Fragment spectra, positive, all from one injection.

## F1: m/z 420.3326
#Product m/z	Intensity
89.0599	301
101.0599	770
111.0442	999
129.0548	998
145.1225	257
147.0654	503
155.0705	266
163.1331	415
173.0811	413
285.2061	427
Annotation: Ion C22H46NO6+, likely [M+NH4]+ of C22H42O6; structure open. Confidence 1.00. RT = 11.1 min.
Peaks: 173.0811 C8H13O4+; 163.1331 C8H19O3+; 155.0705 C8H11O3+; 147.0654 C6H11O4+; 145.1225 C8H17O2+; 129.0548 C6H9O3+; 111.0442 C6H7O2+; 101.0599 C5H9O2+
Ranked candidates for C22H42O6 [M+NH4]+: CCCCCCCCOC(=O)CCCCC(=O)OCCOCCOCCCC (in silico), p=0.13; CCCCOCCOCCOC(=O)CCCCC(=O)OCC(CC)CCCC, p=0.04; other, p=0.83

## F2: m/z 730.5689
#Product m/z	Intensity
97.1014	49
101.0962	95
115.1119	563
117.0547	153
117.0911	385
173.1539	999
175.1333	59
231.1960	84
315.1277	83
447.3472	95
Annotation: Ion C37H80NO12+, likely [M+NH4]+ of C37H76O12; structure open. Likely class: Organooxygen compounds. Confidence 0.91. RT = 11.1 min.
Peaks: 231.1960 C13H27O3+; 175.1333 C9H19O3+; 173.1539 C10H21O2+; 117.0911 C6H13O2+; 117.0547 C5H9O3+; 115.1119 C7H15O+; 101.0962 C6H13O+; 97.1014 C7H13+
Ranked candidates for C37H76O12 [M+NH4]+: CCCCOCC(C)OCC(C)OCC(C)OCC(C)OCC(C)OCC(C)OCC(C)OCC(C)OCC(C)OCC(C)OCC(C)O, p=0.38; CCCCOC(C)COC(C)COC(C)COC(C)COC(C)COC(C)COC(C)COC(C)COC(C)COC(C)COC(C)CO, p=0.13; CCCCOCCCOCCCOCCCOCCCOCCCOCCCOCCCOCCCOCCCOCCCOCCCO, p=0.03; other, p=0.46

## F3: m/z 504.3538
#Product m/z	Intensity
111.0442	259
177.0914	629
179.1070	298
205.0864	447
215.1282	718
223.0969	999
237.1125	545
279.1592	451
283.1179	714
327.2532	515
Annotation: Ion C26H50NO8+, likely [M+NH4]+ of C26H46O8; structure open. Confidence 0.96. RT = 11.1 min.
Peaks: 327.2532 C19H35O4+ (loss of C7H15NO4); 237.1125 C13H17O4+; 223.0969 C12H15O4+; 215.1282 C11H19O4+; 205.0864 C12H13O3+; 179.1070 C11H15O2+; 177.0914 C11H13O2+; 111.0442 C6H7O2+

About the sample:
Source given for the study: environmental samples
Mass spectrometer: Q Exactive
Preparation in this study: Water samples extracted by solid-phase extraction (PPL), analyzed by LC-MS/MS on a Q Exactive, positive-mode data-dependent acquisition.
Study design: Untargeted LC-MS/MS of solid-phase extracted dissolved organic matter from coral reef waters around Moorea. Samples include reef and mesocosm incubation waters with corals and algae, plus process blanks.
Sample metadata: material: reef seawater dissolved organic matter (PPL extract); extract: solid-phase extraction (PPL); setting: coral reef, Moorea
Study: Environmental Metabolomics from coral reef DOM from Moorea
